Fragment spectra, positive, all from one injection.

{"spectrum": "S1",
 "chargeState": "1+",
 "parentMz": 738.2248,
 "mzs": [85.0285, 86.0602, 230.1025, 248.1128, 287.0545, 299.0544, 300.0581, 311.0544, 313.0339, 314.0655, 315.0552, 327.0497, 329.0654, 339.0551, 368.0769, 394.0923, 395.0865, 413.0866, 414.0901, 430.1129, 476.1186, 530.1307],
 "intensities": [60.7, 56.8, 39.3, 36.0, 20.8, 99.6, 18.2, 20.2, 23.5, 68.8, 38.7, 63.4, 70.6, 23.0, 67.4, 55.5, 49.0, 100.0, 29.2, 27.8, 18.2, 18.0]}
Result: Likely formula C33H39NO18 ([M+H]+, ion C33H40NO18+). RT = 2.4 min.
Assigned peaks: 85.0285: C4H5O2+; 86.0602: C4H8NO+; 230.1025: C10H16NO5+; 248.1128: C10H18NO6+; 287.0545: C15H11O6+; 299.0544: C16H11O6+; 311.0544: C17H11O6+; 313.0339: C16H9O7+; 314.0655: C16H12NO6+; 315.0552: C9H15O12+; 327.0497: C17H11O7+; 329.0654: C17H13O7+; 339.0551: C11H15O12+; 368.0769: C19H14NO7+; 394.0923: C21H16NO7+; 413.0866: C21H17O9+; 430.1129: C21H20NO9+; 476.1186: C22H22NO11+; 530.1307: C25H24NO12+

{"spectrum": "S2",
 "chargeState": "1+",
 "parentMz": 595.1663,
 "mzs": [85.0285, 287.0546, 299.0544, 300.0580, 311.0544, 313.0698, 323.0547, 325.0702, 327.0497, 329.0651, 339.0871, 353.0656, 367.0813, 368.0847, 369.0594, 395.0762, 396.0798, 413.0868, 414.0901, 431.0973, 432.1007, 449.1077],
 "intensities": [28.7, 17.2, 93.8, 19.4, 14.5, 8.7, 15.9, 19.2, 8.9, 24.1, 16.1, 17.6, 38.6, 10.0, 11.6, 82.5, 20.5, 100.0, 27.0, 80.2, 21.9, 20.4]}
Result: Composition C27H31O15+; not identified further. RT = 2.7 min.
Assigned peaks: 85.0285: C4H5O2+; 287.0546: C15H11O6+; 299.0544: C16H11O6+; 311.0544: C17H11O6+; 313.0698: C17H13O6+; 323.0547: C18H11O6+; 325.0702: C18H13O6+; 327.0497: C17H11O7+; 329.0651: C17H13O7+; 339.0871: C19H15O6+; 353.0656: C19H13O7+; 367.0813: C20H15O7+; 369.0594: C19H13O8+; 413.0868: C21H17O9+; 431.0973: C21H19O10+; 449.1077: C21H21O11+

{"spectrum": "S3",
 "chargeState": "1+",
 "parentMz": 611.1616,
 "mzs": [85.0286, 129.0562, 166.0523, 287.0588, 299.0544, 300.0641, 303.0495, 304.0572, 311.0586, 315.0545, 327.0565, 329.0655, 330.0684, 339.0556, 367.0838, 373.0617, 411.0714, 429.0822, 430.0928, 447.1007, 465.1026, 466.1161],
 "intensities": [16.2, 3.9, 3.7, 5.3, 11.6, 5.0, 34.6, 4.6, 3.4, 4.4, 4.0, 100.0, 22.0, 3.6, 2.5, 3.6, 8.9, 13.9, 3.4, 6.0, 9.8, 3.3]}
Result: Composition C27H31O16+; not identified further. Likely class: Flavonoids. RT = 2.7 min.
Assigned peaks: 85.0286: C4H5O2+; 299.0544: C16H11O6+; 303.0495: C15H11O7+; 315.0545: C9H15O12+; 329.0655: C17H13O7+; 429.0822: C21H17O10+; 447.1007: C14H23O16+; 465.1026: C21H21O12+

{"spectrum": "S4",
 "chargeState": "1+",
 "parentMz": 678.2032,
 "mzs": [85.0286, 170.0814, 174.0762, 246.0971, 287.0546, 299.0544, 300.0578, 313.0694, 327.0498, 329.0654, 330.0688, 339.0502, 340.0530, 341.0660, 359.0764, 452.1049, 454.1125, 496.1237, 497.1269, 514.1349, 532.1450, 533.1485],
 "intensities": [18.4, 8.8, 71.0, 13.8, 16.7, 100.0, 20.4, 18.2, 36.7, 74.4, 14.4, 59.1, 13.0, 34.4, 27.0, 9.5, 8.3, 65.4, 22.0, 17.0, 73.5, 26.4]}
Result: Likely formula C31H35NO16 ([M+H]+, ion C31H36NO16+). RT = 2.9 min.
Assigned peaks: 85.0286: C4H5O2+; 170.0814: C8H12NO3+; 174.0762: C7H12NO4+; 246.0971: C10H16NO6+; 287.0546: C15H11O6+; 299.0544: C16H11O6+; 313.0694: C17H13O6+; 327.0498: C17H11O7+; 329.0654: C17H13O7+; 339.0502: C18H11O7+; 341.0660: C18H13O7+; 359.0764: C18H15O8+; 452.1049: C16H22NO14+; 454.1125: C23H20NO9+; 496.1237: C25H22NO10+; 514.1349: C25H24NO11+; 532.1450: C25H26NO12+

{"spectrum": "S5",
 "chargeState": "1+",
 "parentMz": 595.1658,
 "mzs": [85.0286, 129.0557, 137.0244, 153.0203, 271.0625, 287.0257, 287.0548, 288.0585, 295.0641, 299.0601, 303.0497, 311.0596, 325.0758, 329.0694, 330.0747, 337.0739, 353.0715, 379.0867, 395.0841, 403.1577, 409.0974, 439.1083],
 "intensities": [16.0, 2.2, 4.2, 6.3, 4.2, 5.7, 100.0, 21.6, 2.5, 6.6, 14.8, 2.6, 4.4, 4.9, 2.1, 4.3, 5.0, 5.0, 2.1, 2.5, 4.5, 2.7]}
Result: Composition C27H31O15+; not identified further. RT = 2.5 min.
Assigned peaks: 85.0286: C4H5O2+; 137.0244: C7H5O3+; 287.0257: C7H11O12+; 287.0548: C15H11O6+; 299.0601: C9H15O11+; 303.0497: C15H11O7+; 325.0758: C11H17O11+; 353.0715: C12H17O12+; 379.0867: C14H19O12+; 409.0974: C15H21O13+

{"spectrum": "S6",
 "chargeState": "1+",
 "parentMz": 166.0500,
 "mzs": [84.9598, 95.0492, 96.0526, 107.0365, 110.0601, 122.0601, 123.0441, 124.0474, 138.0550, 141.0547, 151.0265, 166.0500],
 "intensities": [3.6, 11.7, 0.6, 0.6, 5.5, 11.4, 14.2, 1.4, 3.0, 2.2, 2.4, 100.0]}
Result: Level 3: C8H7NO3 | [M+H]+ | Coixol or isomer | COc1ccc2[nH]c(=O)oc2c1. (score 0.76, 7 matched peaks). RT = 2.4 min.
Assigned peaks: 95.0492: C6H7O+; 110.0601: C6H8NO+; 122.0601: C7H8NO+; 123.0441: C7H7O2+; 138.0550: C7H8NO2+; 151.0265: C7H5NO3+•; 166.0500: C8H8NO3+ (precursor)

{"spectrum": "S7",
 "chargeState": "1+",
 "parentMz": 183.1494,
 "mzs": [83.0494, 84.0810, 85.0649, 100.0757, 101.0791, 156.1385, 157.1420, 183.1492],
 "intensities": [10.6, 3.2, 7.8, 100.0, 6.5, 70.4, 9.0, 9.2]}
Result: Likely formula C10H18N2O ([M+H]+, ion C10H19N2O+). RT = 2.9 min.
Assigned peaks: 83.0494: C5H7O+; 85.0649: C5H9O+; 100.0757: C5H10NO+; 156.1385: C9H18NO+; 183.1492: C10H19N2O+ (precursor)

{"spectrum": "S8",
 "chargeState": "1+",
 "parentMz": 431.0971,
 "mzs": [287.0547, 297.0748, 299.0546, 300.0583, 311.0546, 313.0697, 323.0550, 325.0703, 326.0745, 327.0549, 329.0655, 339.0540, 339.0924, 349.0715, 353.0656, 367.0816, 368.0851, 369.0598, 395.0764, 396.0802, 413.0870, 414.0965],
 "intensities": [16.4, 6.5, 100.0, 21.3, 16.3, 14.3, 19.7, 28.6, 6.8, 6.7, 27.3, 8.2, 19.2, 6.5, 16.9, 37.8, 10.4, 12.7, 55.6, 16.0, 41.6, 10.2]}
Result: Composition C21H19O10+; not identified further. Likely class: Flavonoids. RT = 2.8 min.
Assigned peaks: 287.0547: C15H11O6+; 297.0748: C17H13O5+; 299.0546: C16H11O6+; 311.0546: C17H11O6+; 313.0697: C17H13O6+; 323.0550: C18H11O6+; 325.0703: C18H13O6+; 329.0655: C17H13O7+; 349.0715: C20H13O6+; 353.0656: C19H13O7+; 367.0816: C20H15O7+; 369.0598: C19H13O8+; 395.0764: C21H15O8+; 413.0870: C21H17O9+; 414.0965: C21H18O9+•

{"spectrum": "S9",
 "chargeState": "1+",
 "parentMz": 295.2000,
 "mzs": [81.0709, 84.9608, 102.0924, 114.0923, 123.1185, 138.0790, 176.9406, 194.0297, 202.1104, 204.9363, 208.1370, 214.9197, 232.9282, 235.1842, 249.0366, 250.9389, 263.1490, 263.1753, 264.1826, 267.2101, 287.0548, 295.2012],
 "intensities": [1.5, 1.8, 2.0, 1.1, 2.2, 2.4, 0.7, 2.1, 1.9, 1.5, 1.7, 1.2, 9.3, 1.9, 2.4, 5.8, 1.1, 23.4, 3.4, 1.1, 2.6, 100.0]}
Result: Unassigned. RT = 2.9 min

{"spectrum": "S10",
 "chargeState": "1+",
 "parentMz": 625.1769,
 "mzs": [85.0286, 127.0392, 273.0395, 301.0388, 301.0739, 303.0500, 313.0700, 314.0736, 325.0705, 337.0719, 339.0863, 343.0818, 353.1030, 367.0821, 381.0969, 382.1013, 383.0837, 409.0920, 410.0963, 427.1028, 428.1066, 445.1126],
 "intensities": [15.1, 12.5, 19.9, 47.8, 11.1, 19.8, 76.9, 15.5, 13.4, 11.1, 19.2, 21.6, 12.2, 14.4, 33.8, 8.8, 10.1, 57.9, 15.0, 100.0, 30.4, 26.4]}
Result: Composition C28H33O16+; not identified further. Likely class: Flavonoids. RT = 2.5 min.
Assigned peaks: 85.0286: C4H5O2+; 127.0392: C6H7O3+; 273.0395: C14H9O6+; 301.0388: C8H13O12+; 303.0500: C15H11O7+; 313.0700: C17H13O6+; 325.0705: C18H13O6+; 337.0719: C19H13O6+; 339.0863: C19H15O6+; 343.0818: C18H15O7+; 353.1030: C20H17O6+; 367.0821: C20H15O7+; 381.0969: C21H17O7+; 383.0837: C13H19O13+; 427.1028: C22H19O9+; 445.1126: C22H21O10+

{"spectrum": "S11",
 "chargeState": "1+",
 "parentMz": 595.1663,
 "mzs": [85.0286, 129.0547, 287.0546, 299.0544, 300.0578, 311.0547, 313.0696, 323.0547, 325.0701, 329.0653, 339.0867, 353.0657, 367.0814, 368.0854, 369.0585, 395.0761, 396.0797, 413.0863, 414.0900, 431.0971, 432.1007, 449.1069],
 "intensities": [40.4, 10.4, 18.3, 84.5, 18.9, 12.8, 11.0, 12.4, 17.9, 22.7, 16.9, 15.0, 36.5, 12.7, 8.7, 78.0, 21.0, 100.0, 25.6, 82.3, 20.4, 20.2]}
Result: Composition C27H31O15+; not identified further. RT = 2.9 min.
Assigned peaks: 85.0286: C4H5O2+; 129.0547: C6H9O3+; 287.0546: C15H11O6+; 299.0544: C16H11O6+; 311.0547: C17H11O6+; 313.0696: C17H13O6+; 323.0547: C18H11O6+; 325.0701: C18H13O6+; 329.0653: C17H13O7+; 339.0867: C19H15O6+; 353.0657: C19H13O7+; 367.0814: C20H15O7+; 413.0863: C21H17O9+; 431.0971: C21H19O10+; 449.1069: C21H21O11+

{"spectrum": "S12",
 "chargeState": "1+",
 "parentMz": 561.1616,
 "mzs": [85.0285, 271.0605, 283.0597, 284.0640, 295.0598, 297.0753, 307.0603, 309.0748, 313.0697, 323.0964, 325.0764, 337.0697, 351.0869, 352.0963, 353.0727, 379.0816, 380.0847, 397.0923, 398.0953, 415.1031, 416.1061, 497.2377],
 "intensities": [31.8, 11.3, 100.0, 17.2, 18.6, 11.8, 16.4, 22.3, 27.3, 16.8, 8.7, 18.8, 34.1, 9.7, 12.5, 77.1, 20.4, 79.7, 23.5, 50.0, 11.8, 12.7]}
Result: cassiaoccidentalin A, CC1OC(c2c(O)cc3oc(-c4ccc(O)cc4)cc(=O)c3c2O)C(OC2OC(C)C(O)C(O)C2O)C(=O)C1O or a close isomer (C27H28O13, [M+H]+). Likely class: Flavonoids. RT = 2.9 min.
Chance of each structure for C27H28O13 [M+H]+: 0.17 cassiaoccidentalin A, CC1OC(c2c(O)cc3oc(-c4ccc(O)cc4)cc(=O)c3c2O)C(OC2OC(C)C(O)C(O)C2O)C(=O)C1O; 0.04 CC1OC(c2c(O)cc(O)c3c(=O)cc(-c4ccc(O)cc4)oc23)C(OC2OC(C)C(O)C(O)C2O)C(=O)C1O; 0.79 other
Assigned peaks: 85.0285: C4H5O2+; 271.0605: C15H11O5+; 283.0597: C16H11O5+; 295.0598: C17H11O5+; 297.0753: C17H13O5+; 307.0603: C18H11O5+; 309.0748: C18H13O5+; 313.0697: C17H13O6+; 323.0964: C12H19O10+; 325.0764: C11H17O11+; 337.0697: C19H13O6+; 351.0869: C20H15O6+; 353.0727: C12H17O12+; 379.0816: C21H15O7+; 397.0923: C21H17O8+; 415.1031: C21H19O9+

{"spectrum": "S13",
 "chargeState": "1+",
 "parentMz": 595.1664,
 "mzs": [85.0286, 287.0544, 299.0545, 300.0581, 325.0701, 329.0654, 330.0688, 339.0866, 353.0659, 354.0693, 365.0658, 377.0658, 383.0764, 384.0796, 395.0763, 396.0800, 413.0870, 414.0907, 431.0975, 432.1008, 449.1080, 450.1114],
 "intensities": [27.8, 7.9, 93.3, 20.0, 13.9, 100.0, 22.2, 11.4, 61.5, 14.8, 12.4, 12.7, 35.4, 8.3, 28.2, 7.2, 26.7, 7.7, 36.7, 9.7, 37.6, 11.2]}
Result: Composition C27H31O15+; not identified further. RT = 2.3 min.
Assigned peaks: 85.0286: C4H5O2+; 287.0544: C15H11O6+; 299.0545: C16H11O6+; 325.0701: C18H13O6+; 329.0654: C17H13O7+; 339.0866: C19H15O6+; 353.0659: C19H13O7+; 383.0764: C20H15O8+; 413.0870: C21H17O9+; 431.0975: C21H19O10+; 449.1080: C21H21O11+

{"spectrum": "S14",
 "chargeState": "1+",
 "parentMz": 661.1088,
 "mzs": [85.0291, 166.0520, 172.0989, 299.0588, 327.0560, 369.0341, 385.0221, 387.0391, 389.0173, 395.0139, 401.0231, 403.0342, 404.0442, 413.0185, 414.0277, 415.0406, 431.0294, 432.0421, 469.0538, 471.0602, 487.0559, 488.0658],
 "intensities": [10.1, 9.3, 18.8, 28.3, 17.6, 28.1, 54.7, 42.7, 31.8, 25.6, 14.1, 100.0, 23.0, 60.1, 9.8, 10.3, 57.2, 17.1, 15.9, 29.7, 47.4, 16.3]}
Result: No confident match or formula. RT = 2.9 min

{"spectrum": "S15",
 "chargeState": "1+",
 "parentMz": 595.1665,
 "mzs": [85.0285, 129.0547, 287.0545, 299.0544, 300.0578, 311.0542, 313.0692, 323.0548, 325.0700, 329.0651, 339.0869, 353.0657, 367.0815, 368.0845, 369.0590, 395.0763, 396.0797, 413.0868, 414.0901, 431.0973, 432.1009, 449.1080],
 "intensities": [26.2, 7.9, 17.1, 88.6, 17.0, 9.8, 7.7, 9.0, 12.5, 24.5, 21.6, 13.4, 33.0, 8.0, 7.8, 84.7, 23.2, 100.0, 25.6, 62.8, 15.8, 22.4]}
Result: Composition C27H31O15+; not identified further. RT = 2.8 min.
Assigned peaks: 85.0285: C4H5O2+; 129.0547: C6H9O3+; 287.0545: C15H11O6+; 299.0544: C16H11O6+; 311.0542: C17H11O6+; 313.0692: C17H13O6+; 323.0548: C18H11O6+; 325.0700: C18H13O6+; 329.0651: C17H13O7+; 339.0869: C19H15O6+; 353.0657: C19H13O7+; 367.0815: C20H15O7+; 369.0590: C19H13O8+; 413.0868: C21H17O9+; 431.0973: C21H19O10+; 449.1080: C21H21O11+

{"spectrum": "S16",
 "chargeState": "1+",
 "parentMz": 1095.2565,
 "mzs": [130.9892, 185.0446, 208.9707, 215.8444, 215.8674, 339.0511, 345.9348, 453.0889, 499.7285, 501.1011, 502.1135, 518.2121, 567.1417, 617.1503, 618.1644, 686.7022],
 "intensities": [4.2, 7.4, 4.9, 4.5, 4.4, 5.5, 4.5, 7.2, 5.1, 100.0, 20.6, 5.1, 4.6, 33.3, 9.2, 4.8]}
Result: Not annotated. RT = 2.8 min

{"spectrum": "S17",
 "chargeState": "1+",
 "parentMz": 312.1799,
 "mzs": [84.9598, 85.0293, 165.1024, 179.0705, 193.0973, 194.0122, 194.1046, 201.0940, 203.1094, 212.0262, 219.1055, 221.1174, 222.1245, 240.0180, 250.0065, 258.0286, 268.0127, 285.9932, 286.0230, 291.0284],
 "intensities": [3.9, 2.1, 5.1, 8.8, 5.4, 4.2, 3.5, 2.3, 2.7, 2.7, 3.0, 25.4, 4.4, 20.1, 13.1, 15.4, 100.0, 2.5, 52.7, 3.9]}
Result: Unassigned. RT = 2.4 min

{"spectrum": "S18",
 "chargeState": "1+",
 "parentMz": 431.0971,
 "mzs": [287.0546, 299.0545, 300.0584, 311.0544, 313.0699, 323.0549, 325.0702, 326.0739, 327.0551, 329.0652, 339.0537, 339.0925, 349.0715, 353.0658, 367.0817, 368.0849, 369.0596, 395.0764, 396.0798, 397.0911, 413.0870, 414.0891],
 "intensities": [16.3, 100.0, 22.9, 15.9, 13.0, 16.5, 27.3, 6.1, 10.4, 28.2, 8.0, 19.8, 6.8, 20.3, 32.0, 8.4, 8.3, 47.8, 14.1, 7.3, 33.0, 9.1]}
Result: Composition C21H19O10+; not identified further. RT = 2.9 min.
Assigned peaks: 287.0546: C15H11O6+; 299.0545: C16H11O6+; 311.0544: C17H11O6+; 313.0699: C17H13O6+; 323.0549: C18H11O6+; 325.0702: C18H13O6+; 329.0652: C17H13O7+; 349.0715: C20H13O6+; 353.0658: C19H13O7+; 367.0817: C20H15O7+; 369.0596: C19H13O8+; 395.0764: C21H15O8+; 413.0870: C21H17O9+

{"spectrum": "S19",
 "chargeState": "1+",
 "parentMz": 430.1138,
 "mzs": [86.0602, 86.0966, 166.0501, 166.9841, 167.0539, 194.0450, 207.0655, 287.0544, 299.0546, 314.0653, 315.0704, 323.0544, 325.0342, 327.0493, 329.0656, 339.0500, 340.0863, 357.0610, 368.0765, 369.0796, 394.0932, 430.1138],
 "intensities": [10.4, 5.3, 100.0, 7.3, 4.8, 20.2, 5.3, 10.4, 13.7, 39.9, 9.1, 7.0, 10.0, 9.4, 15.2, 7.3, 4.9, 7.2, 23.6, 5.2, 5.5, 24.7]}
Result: Likely formula C21H19NO9 ([M+H]+, ion C21H20NO9+). RT = 2.3 min.
Assigned peaks: 86.0602: C4H8NO+; 86.0966: C5H12N+; 166.0501: C8H8NO3+; 194.0450: C9H8NO4+; 207.0655: C11H11O4+; 287.0544: C15H11O6+; 299.0546: C16H11O6+; 314.0653: C16H12NO6+; 323.0544: C18H11O6+; 325.0342: C17H9O7+; 327.0493: C17H11O7+; 329.0656: C17H13O7+; 339.0500: C18H11O7+; 357.0610: C18H13O8+; 368.0765: C19H14NO7+; 394.0932: C21H16NO7+; 430.1138: C21H20NO9+ (precursor)

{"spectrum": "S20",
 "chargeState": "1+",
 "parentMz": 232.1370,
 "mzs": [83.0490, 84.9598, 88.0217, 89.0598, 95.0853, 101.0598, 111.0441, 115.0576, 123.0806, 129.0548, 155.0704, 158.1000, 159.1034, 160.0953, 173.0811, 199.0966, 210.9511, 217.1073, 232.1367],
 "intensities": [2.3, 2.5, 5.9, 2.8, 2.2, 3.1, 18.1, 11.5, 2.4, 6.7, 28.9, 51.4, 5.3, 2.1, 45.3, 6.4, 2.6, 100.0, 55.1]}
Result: Unknown. RT = 2.3 min

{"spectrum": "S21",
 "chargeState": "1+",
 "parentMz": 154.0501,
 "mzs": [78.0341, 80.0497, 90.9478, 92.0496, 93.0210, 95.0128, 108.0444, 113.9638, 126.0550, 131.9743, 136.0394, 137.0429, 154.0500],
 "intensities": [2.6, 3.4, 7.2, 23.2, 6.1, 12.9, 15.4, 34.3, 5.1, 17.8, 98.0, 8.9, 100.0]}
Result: Likely formula C7H7NO3 ([M+H]+, ion C7H8NO3+). RT = 2.3 min.
Assigned peaks: 92.0496: C6H6N+; 95.0128: C5H3O2+; 108.0444: C6H6NO+; 126.0550: C6H8NO2+; 136.0394: C7H6NO2+; 154.0500: C7H8NO3+ (precursor)

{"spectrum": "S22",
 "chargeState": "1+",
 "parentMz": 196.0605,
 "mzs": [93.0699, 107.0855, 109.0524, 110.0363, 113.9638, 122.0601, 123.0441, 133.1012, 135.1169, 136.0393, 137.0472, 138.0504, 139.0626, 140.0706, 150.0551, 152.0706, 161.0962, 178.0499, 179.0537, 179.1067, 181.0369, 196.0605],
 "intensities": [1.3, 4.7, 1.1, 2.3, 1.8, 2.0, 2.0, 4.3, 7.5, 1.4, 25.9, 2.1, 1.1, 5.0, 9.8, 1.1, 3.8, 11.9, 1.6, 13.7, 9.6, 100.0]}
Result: Likely formula C9H9NO4 ([M+H]+, ion C9H10NO4+). RT = 2.5 min.
Chance of each structure for C9H9NO4 [M+H]+: 0.08 5,6-dimethoxy-1H-2,1-benzoxazol-3-one, COc1cc2[nH]oc(=O)c2cc1OC; 0.06 5,6-dimethoxy-3H-1,3-benzoxazol-2-one, COc1cc2[nH]c(=O)oc2cc1OC; 0.06 2-Hydroxy-6,7-dimethoxybenzoxazole, COc1ccc2[nH]c(=O)oc2c1OC; 0.80 other
Assigned peaks: 93.0699: C7H9+; 122.0601: C7H8NO+; 123.0441: C7H7O2+; 136.0393: C7H6NO2+; 137.0472: C7H7NO2+•; 140.0706: C7H10NO2+; 150.0551: C8H8NO2+; 152.0706: C8H10NO2+; 178.0499: C9H8NO3+; 181.0369: C8H7NO4+•; 196.0605: C9H10NO4+ (precursor)

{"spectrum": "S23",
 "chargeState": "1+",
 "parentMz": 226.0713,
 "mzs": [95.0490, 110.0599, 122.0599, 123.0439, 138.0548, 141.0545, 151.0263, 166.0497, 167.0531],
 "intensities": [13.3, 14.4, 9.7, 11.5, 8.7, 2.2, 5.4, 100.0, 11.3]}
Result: Formula C10H11NO5, ion [M+H]+. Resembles HDMBOA (COc1ccc2c(c1)OC(O)C(=O)N2OC) but not peak for peak; possibly an isomer. (Benzoxazines). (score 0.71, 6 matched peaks). RT = 2.3 min.
Assigned peaks: 110.0599: C6H8NO+; 122.0599: C7H8NO+; 138.0548: C7H8NO2+; 166.0497: C8H8NO3+

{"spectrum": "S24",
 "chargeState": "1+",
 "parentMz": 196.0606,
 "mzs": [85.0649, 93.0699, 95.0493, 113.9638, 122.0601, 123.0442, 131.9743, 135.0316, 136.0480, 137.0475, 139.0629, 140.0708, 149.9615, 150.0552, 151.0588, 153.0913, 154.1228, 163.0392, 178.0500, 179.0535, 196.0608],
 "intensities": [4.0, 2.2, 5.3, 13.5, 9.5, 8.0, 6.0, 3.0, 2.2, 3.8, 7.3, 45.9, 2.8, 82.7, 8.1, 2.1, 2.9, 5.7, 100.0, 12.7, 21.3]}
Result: Likely formula C9H9NO4 ([M+H]+, ion C9H10NO4+). RT = 2.8 min.
Chance of each structure for C9H9NO4 [M+H]+: 0.42 2-Hydroxy-7-methoxy-2H-1,4-benzoxazin-3(4H)-one, COc1ccc2c(c1)OC(O)C(=O)N2; 0.58 other
Assigned peaks: 95.0493: C6H7O+; 122.0601: C7H8NO+; 123.0442: C7H7O2+; 140.0708: C7H10NO2+; 150.0552: C8H8NO2+; 178.0500: C9H8NO3+; 196.0608: C9H10NO4+ (precursor)

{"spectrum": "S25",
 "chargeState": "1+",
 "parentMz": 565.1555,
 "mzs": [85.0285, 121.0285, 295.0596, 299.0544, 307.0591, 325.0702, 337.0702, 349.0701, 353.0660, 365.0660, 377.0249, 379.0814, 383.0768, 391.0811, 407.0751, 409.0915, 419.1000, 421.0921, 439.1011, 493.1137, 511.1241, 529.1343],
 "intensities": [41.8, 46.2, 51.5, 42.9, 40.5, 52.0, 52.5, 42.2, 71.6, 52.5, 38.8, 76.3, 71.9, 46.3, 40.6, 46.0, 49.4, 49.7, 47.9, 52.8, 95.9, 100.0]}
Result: Likely formula C26H28O14 ([M+H]+, ion C26H29O14+). RT = 2.6 min.
Assigned peaks: 85.0285: C4H5O2+; 121.0285: C7H5O2+; 295.0596: C17H11O5+; 299.0544: C16H11O6+; 307.0591: C18H11O5+; 325.0702: C18H13O6+; 337.0702: C19H13O6+; 353.0660: C19H13O7+; 383.0768: C20H15O8+; 419.1000: C20H19O10+; 421.0921: C23H17O8+; 439.1011: C23H19O9+; 493.1137: C26H21O10+; 511.1241: C26H23O11+; 529.1343: C26H25O12+

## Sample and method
Species: Zea mays
Instrument: Q-Exactive
Preparation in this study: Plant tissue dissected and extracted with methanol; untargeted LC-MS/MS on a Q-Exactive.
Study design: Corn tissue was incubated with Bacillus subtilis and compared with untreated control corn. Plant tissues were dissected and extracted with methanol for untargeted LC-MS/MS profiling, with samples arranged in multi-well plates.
Material: corn plant tissue
Extract: methanol
Treatment: untreated control
Data set: Corn-Bacillus Interaction V
Tags: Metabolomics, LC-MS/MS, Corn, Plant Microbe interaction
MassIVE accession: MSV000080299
